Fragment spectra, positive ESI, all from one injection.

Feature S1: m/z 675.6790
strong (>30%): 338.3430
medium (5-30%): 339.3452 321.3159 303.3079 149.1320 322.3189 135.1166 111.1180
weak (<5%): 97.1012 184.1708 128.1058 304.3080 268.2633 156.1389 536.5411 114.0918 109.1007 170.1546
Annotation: Composition C44H87N2O2+; not identified further. Class: Fatty Acyls. (p = 0.99). Elutes at 581 s.
Fragment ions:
  97.1012 = C7H13+
  111.1180 = C8H15+
  128.1058 = C7H14NO+
  135.1166 = C10H15+
  149.1320 = C11H17+
  156.1389 = C9H18NO+
  184.1708 = C11H22NO+
  268.2633 = C17H34NO+
  321.3159 = C22H41O+
  338.3430 = C22H44NO+

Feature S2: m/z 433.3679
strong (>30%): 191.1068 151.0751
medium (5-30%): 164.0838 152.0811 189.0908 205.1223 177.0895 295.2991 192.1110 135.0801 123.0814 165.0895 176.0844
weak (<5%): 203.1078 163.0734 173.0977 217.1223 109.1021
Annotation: Tentative composition C28H49O3+. (p = 0.62). Elutes at 586 s.
Candidates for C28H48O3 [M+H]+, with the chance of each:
  13'-Hydroxy-gamma-tocopherol, Cc1c(O)cc2c(c1C)OC(C)(CCCC(C)CCCC(C)CCCC(C)CO)CC2 0.10
  Cc1c(O)cc2c(c1C)OC(C)(CCCC(C)CCCC(C)CCCC(C)C)C(O)C2 (in silico) 0.03
  Cc1cc(O)c(C)c2c1OC(C)(CCCC(C)CCCC(C)CCCC(C)CO)CC2 (in silico) 0.03
  other 0.84
Fragment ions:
  123.0814 = C8H11O+
  135.0801 = C9H11O+
  151.0751 = C9H11O2+
  189.0908 = C12H13O2+
  191.1068 = C12H15O2+
  203.1078 = C13H15O2+
  205.1223 = C13H17O2+
  295.2991 = C20H39O+

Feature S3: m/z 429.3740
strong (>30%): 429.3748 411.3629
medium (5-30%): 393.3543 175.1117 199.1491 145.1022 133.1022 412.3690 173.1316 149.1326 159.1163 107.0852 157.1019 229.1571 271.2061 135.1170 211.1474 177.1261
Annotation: C29H49O2+; most likely C29H48O2 as [M+H]+. No structure assigned. (p = 0.78). Elutes at 590 s.
Candidates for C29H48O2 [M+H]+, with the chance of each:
  CCC(CCC(C)C1CCC2C3C(=O)C=C4CC(O)CCC4(C)C3CCC12C)C(C)C 0.12
  CCC(CCC(C)C1CCC2C3C(C=O)=C4CC(O)CCC4(C)C3CCC12C)C(C)C 0.08
  Stigmastane-3,6-dione, CCC(CCC(C)C1CCC2C3CC(=O)C4CC(=O)CCC4(C)C3CCC12C)C(C)C 0.04
  other 0.76
Fragment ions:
  107.0852 = C8H11+
  133.1022 = C10H13+
  135.1170 = C10H15+
  145.1022 = C11H13+
  149.1326 = C11H17+
  157.1019 = C12H13+
  159.1163 = C12H15+
  173.1316 = C13H17+
  175.1117 = C12H15O+
  177.1261 = C12H17O+
  199.1491 = C15H19+
  211.1474 = C16H19+
  229.1571 = C16H21O+
  271.2061 = C19H27O+
  393.3543 = C29H45+
  411.3629 = C29H47O+
  429.3748 = precursor

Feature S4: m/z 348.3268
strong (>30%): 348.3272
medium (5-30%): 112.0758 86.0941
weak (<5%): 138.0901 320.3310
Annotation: Composition C23H42NO+; not identified further. (p = 0.97). Elutes at 592 s.
Fragment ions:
  112.0758 = C6H10NO+
  320.3310 = C22H42N+
  348.3272 = precursor

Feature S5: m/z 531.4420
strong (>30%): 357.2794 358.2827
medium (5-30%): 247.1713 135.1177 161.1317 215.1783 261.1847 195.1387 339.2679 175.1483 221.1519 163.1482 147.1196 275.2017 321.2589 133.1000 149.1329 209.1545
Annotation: Composition C34H59O4+; not identified further. Class: Steroids and steroid derivatives. (p = 0.95). Elutes at 597 s.
Fragment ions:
  135.1177 = C10H15+
  149.1329 = C11H17+
  161.1317 = C12H17+
  163.1482 = C12H19+
  175.1483 = C13H19+
  195.1387 = C12H19O2+
  209.1545 = C13H21O2+
  215.1783 = C16H23+
  247.1713 = C16H23O2+
  261.1847 = C17H25O2+
  275.2017 = C18H27O2+
  357.2794 = C24H37O2+

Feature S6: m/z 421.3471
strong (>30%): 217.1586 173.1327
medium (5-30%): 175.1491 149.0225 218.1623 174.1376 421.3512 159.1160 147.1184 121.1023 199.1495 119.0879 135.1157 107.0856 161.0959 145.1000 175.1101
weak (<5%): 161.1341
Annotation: Composition C30H45O+; not identified further. (p = 0.98). Elutes at 600 s.
Fragment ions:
  107.0856 = C8H11+
  121.1023 = C9H13+
  135.1157 = C10H15+
  147.1184 = C11H15+
  159.1160 = C12H15+
  161.0959 = C11H13O+
  161.1341 = C12H17+
  173.1327 = C13H17+
  175.1491 = C13H19+
  199.1495 = C15H19+
  217.1586 = C15H21O+
  421.3512 = precursor

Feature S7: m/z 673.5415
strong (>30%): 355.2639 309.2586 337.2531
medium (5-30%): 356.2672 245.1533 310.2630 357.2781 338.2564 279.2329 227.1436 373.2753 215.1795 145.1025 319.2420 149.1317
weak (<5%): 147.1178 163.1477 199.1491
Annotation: C42H73O6+; most likely C42H72O6 as [M+H]+. No structure assigned. Class: Steroids and steroid derivatives. (p = 0.96). Elutes at 602 s.
Candidates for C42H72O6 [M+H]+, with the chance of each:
  CCCCCCC(O)CCCCCCCCCCC(=O)OC1CCC2(C)C(CCC3C2CC(=O)C2(C)C(C(C)CCC(=O)O)CCC32)C1 (in silico) 0.09
  CCCCCCCCC=CCCCCCCCC(=O)OC1CCC2(C)C(C1)CC(O)C1C2CC(O)C2(C)C(C(C)CCC(=O)O)CCC12 0.07
  other 0.84
Fragment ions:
  145.1025 = C11H13+
  147.1178 = C11H15+
  149.1317 = C11H17+
  163.1477 = C12H19+
  215.1795 = C16H23+
  227.1436 = C16H19O+
  245.1533 = C16H21O2+
  279.2329 = C18H31O2+
  309.2586 = C23H33+
  319.2420 = C24H31+
  337.2531 = C24H33O+
  355.2639 = C24H35O2+
  357.2781 = C24H37O2+
  373.2753 = C24H37O3+

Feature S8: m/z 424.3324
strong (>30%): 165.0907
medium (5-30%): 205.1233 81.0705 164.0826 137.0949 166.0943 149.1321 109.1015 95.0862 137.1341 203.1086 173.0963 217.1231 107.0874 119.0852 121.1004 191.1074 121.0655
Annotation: Precursor ion composition C29H44O2+; no structure assigned. Elutes at 604 s.
Fragment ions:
  81.0705 = C6H9+
  95.0862 = C7H11+
  109.1015 = C8H13+
  119.0852 = C9H11+
  121.0655 = C8H9O+
  121.1004 = C9H13+
  137.1341 = C10H17+
  149.1321 = C11H17+
  165.0907 = C10H13O2+
  173.0963 = C12H13O+
  191.1074 = C12H15O2+
  203.1086 = C13H15O2+
  205.1233 = C13H17O2+
  217.1231 = C14H17O2+

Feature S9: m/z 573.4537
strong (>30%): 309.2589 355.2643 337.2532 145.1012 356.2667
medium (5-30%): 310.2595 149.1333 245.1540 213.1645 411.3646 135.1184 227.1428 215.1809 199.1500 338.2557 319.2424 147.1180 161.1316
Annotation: C36H61O5+; most likely C36H60O5 as [M+H]+. No structure assigned. (p = 0.90). Elutes at 614 s.
Candidates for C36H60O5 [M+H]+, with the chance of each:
  CCCCCCCCCCCC(=O)OC1CCC2(C)C(CCC3C2CC(=O)C2(C)C(C(C)CCC(=O)O)CCC32)C1 (in silico) 0.09
  CCCCCCCCCCCC(=O)OC(=O)CCC(C)C1CCC2C3CCC4CC(O)CCC4(C)C3CC(=O)C12C (in silico) 0.04
  other 0.87
Fragment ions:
  135.1184 = C10H15+
  145.1012 = C11H13+
  147.1180 = C11H15+
  149.1333 = C11H17+
  161.1316 = C12H17+
  199.1500 = C15H19+
  213.1645 = C16H21+
  215.1809 = C16H23+
  227.1428 = C16H19O+
  245.1540 = C16H21O2+
  309.2589 = C23H33+
  355.2643 = C24H35O2+
  411.3646 = C29H47O+

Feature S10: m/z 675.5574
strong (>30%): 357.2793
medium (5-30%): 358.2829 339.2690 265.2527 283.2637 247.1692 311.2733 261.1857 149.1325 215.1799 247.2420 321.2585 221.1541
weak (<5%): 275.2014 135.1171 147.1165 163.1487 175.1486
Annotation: Composition C42H75O6+; not identified further. Class: Steroids and steroid derivatives. (p = 0.90). Elutes at 618 s.
Fragment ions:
  135.1171 = C10H15+
  147.1165 = C11H15+
  149.1325 = C11H17+
  163.1487 = C12H19+
  175.1486 = C13H19+
  215.1799 = C16H23+
  221.1541 = C14H21O2+
  247.1692 = C16H23O2+
  247.2420 = C18H31+
  261.1857 = C17H25O2+
  265.2527 = C18H33O+
  275.2014 = C18H27O2+
  283.2637 = C18H35O2+
  311.2733 = C23H35+
  321.2585 = C24H33+
  339.2690 = C24H35O+
  357.2793 = C24H37O2+

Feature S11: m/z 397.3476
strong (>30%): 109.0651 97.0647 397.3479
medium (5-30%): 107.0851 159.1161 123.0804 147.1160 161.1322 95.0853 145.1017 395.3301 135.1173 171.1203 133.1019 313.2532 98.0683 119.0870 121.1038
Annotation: C28H45O+; most likely C28H44O as [M+H]+. No structure assigned. Class: Steroids and steroid derivatives. (p = 0.92). Elutes at 626 s.
Candidates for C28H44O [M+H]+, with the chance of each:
  Ergosta-4,24(28)-dien-3-one, C=C(CCC(C)C1CCC2C3CCC4=CC(=O)CCC4(C)C3CCC12C)C(C)C 0.30
  CCC(C=CCC1CCC2C3CCC4=CC(=O)CCC4(C)C3CCC12C)C(C)C 0.04
  other 0.66
Fragment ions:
  95.0853 = C7H11+
  97.0647 = C6H9O+
  107.0851 = C8H11+
  109.0651 = C7H9O+
  119.0870 = C9H11+
  123.0804 = C8H11O+
  133.1019 = C10H13+
  135.1173 = C10H15+
  145.1017 = C11H13+
  147.1160 = C11H15+
  159.1161 = C12H15+
  161.1322 = C12H17+
  313.2532 = C22H33O+
  397.3479 = precursor

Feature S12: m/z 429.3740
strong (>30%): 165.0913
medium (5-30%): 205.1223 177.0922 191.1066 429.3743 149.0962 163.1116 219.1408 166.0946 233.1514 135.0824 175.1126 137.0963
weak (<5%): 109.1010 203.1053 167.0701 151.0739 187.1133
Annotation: Composition C29H49O2+; not identified further. Class: Prenol lipids. (p = 0.99). Elutes at 630 s.
Candidates, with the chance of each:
  Cc1c(C)c2c(c(C)c1O)C=CC(C)(CCCC(C)CCCC(C)CCCC(C)C)O2 as [M+H]+ 0.12
  Tocopherylquinone, CC1=C(C)C(=O)C(CCC(C)(O)CCCC(C)CCCC(C)CCCC(C)C)=C(C)C1=O as [M+H-H2O]+ 0.09
  Cc1c(C)c2c(c(C)c1O)CCC(C)(CCCC(C)CCCC(C)CCCC(C)(C)O)O2 as [M+H-H2O]+ 0.04
  13-hydroxy-alpha-tocopherol, Cc1c(C)c2c(c(C)c1O)CCC(C)(CCCC(C)CCCC(C)CCCC(C)CO)O2 as [M+H-H2O]+ 0.03
  other 0.72
Fragment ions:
  109.1010 = C8H13+
  137.0963 = C9H13O+
  149.0962 = C10H13O+
  163.1116 = C11H15O+
  165.0913 = C10H13O2+
  175.1126 = C12H15O+
  177.0922 = C11H13O2+
  191.1066 = C12H15O2+
  203.1053 = C13H15O2+
  205.1223 = C13H17O2+
  429.3743 = precursor

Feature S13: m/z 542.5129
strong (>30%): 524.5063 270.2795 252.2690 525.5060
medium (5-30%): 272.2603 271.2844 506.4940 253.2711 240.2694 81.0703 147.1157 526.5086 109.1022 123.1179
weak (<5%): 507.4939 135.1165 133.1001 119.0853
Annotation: C33H68NO4+; most likely C33H67NO4 as [M+H]+. No structure assigned. Class: Sphingolipids. (p = 0.97). Elutes at 648 s.
Fragment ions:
  81.0703 = C6H9+
  109.1022 = C8H13+
  119.0853 = C9H11+
  123.1179 = C9H15+
  133.1001 = C10H13+
  135.1165 = C10H15+
  147.1157 = C11H15+
  240.2694 = C16H34N+
  252.2690 = C17H34N+
  270.2795 = C17H36NO+
  272.2603 = C16H34NO2+
  506.4940 = C33H64NO2+
  524.5063 = C33H66NO3+

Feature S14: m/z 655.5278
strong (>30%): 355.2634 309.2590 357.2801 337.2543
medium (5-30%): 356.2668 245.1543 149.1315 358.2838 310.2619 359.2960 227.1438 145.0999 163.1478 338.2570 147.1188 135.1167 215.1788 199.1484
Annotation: C42H71O5+; most likely C42H70O5 as [M+H]+. No structure assigned. Class: Steroids and steroid derivatives. (p = 0.94). Elutes at 648 s.
Candidates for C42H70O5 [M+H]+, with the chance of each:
  12-keto lithocholic acid-oleic acid, CCCCCCCCC=CCCCCCCCC(=O)OC1CCC2(C)C(CCC3C2CC(=O)C2(C)C(C(C)CCC(=O)O)CCC32)C1 (in silico) 0.19
  other 0.81
Fragment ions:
  135.1167 = C10H15+
  149.1315 = C11H17+
  163.1478 = C12H19+
  199.1484 = C15H19+
  215.1788 = C16H23+
  227.1438 = C16H19O+
  245.1543 = C16H21O2+
  309.2590 = C23H33+
  337.2543 = C24H33O+
  355.2634 = C24H35O2+
  357.2801 = C24H37O2+
  359.2960 = C24H39O2+

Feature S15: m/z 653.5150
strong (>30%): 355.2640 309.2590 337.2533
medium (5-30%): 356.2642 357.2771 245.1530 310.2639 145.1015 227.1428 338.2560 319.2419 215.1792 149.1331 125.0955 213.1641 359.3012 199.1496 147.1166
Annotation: Composition C42H69O5+; not identified further. Class: Steroids and steroid derivatives. (p = 0.92). Elutes at 649 s.
Fragment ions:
  125.0955 = C8H13O+
  145.1015 = C11H13+
  147.1166 = C11H15+
  149.1331 = C11H17+
  199.1496 = C15H19+
  213.1641 = C16H21+
  215.1792 = C16H23+
  227.1428 = C16H19O+
  245.1530 = C16H21O2+
  309.2590 = C23H33+
  319.2419 = C24H31+
  337.2533 = C24H33O+
  355.2640 = C24H35O2+
  357.2771 = C24H37O2+

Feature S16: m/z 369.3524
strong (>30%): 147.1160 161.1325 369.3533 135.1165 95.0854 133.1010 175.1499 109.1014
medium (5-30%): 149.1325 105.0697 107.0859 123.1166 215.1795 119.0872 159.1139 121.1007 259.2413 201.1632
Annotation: Composition C27H45+; not identified further. Class: Steroids and steroid derivatives. (p = 1.00). Elutes at 657 s.
Fragment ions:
  95.0854 = C7H11+
  105.0697 = C8H9+
  107.0859 = C8H11+
  109.1014 = C8H13+
  121.1007 = C9H13+
  123.1166 = C9H15+
  133.1010 = C10H13+
  135.1165 = C10H15+
  147.1160 = C11H15+
  149.1325 = C11H17+
  161.1325 = C12H17+
  175.1499 = C13H19+
  201.1632 = C15H21+
  215.1795 = C16H23+
  259.2413 = C19H31+
  369.3533 = precursor

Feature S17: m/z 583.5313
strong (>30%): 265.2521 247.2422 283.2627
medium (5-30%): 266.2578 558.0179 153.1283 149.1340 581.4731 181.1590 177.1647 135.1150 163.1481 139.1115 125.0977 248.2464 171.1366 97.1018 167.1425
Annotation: Composition C36H71O5+; not identified further. (p = 0.99). Elutes at 658 s.
Fragment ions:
  97.1018 = C7H13+
  125.0977 = C8H13O+
  139.1115 = C9H15O+
  149.1340 = C11H17+
  153.1283 = C10H17O+
  163.1481 = C12H19+
  167.1425 = C11H19O+
  177.1647 = C13H21+
  181.1590 = C12H21O+
  247.2422 = C18H31+
  265.2521 = C18H33O+
  283.2627 = C18H35O2+

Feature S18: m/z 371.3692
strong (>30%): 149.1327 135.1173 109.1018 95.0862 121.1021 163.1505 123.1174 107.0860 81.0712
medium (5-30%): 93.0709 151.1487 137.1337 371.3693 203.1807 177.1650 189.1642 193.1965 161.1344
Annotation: Composition C27H47+; not identified further. Class: Steroids and steroid derivatives. (p = 1.00). Elutes at 670 s.
Fragment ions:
  81.0712 = C6H9+
  93.0709 = C7H9+
  95.0862 = C7H11+
  107.0860 = C8H11+
  109.1018 = C8H13+
  121.1021 = C9H13+
  123.1174 = C9H15+
  135.1173 = C10H15+
  137.1337 = C10H17+
  149.1327 = C11H17+
  151.1487 = C11H19+
  177.1650 = C13H21+
  189.1642 = C14H21+
  193.1965 = C14H25+
  203.1807 = C15H23+
  371.3693 = precursor

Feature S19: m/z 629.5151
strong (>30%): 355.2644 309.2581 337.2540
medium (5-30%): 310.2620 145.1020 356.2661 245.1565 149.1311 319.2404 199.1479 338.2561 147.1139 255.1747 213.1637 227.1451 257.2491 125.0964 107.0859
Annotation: C40H69O5+; most likely C40H68O5 as [M+H]+. No structure assigned. (p = 0.93). Elutes at 675 s.
Candidates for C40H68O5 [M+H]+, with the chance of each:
  CCCCCCCCCCCCCCCC(=O)OC1CCC2(C)C(CCC3C2CC(=O)C2(C)C(C(C)CCC(=O)O)CCC32)C1 (in silico) 0.15
  CCCCCCCCCCCCCCCC(=O)OC(=O)CCC(C)C1CCC2C3CCC4CC(O)CCC4(C)C3CC(=O)C12C (in silico) 0.03
  other 0.82
Fragment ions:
  107.0859 = C8H11+
  125.0964 = C8H13O+
  145.1020 = C11H13+
  199.1479 = C15H19+
  213.1637 = C16H21+
  227.1451 = C16H19O+
  255.1747 = C18H23O+
  257.2491 = C16H33O2+
  309.2581 = C23H33+
  319.2404 = C24H31+
  337.2540 = C24H33O+
  355.2644 = C24H35O2+

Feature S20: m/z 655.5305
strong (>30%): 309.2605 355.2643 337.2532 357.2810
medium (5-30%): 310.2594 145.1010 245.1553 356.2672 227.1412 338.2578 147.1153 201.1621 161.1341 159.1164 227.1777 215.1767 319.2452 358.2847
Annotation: C42H71O5+; most likely C42H70O5 as [M+H]+. No structure assigned. Class: Steroids and steroid derivatives. (p = 0.95). Elutes at 677 s.
Candidates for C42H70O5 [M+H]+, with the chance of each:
  12-keto lithocholic acid-oleic acid, CCCCCCCCC=CCCCCCCCC(=O)OC1CCC2(C)C(CCC3C2CC(=O)C2(C)C(C(C)CCC(=O)O)CCC32)C1 (in silico) 0.19
  other 0.81
Fragment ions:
  145.1010 = C11H13+
  159.1164 = C12H15+
  161.1341 = C12H17+
  245.1553 = C16H21O2+
  309.2605 = C23H33+
  319.2452 = C24H31+
  337.2532 = C24H33O+
  355.2643 = C24H35O2+
  357.2810 = C24H37O2+

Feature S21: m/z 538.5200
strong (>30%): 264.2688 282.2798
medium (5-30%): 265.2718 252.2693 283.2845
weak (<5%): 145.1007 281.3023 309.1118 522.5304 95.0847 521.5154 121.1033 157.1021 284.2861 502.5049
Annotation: Level 3: Cer 18:1;O2/16:0 | C34H67NO3 | [M+H]+. Elutes at 679 s.
Fragment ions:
  252.2693 = C17H34N+
  264.2688 = C18H34N+
  282.2798 = C18H36NO+

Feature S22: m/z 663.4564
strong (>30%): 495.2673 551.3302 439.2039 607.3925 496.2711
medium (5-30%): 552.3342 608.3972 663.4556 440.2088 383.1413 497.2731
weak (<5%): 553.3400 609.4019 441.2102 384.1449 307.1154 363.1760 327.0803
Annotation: C42H63O4P, seen as [M+H]+. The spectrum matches Tris(2,4-di-tert-butylphenyl)phosphate, CC(C)(C)c1ccc(OP(=O)(Oc2ccc(C(C)(C)C)cc2C(C)(C)C)Oc2ccc(C(C)(C)C)cc2C(C)(C)C)c(C(C)(C)C)c1 (MSI level 2). Compound class: Organic acids and derivatives / Organic phosphoric acids and derivatives. Elutes at 703 s.
Fragment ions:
  383.1413 = C22H24O4P+
  439.2039 = C26H32O4P+
  495.2673 = C30H40O4P+
  551.3302 = C34H48O4P+
  607.3925 = C38H56O4P+
  663.4556 = precursor

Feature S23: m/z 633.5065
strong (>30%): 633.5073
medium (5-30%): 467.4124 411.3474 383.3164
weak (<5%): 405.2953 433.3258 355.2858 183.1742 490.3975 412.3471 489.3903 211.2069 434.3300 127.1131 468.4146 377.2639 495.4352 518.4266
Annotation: C37H70NaO6+; most likely C37H70O6 as [M+Na]+. No structure assigned. Class: Glycerolipids. (p = 0.97). Elutes at 786 s.
Fragment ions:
  127.1131 = C8H15O+
  183.1742 = C12H23O+
  211.2069 = C14H27O+
  355.2858 = C21H39O4+
  377.2639 = C21H38NaO4+
  405.2953 = C23H42NaO4+
  433.3258 = C25H46NaO4+
  467.4124 = C29H55O4+
  489.3903 = C29H54NaO4+
  495.4352 = C29H60NaO4+
  633.5073 = precursor

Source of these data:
Organism: Homo sapiens
MS platform: maXis
Preparation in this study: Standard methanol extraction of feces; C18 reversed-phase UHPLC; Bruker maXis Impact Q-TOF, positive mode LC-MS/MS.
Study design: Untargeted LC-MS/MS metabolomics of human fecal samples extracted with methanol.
Extract: methanol
Material: feces
Method: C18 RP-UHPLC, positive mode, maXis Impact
Title: DDW fecal samples
Accession: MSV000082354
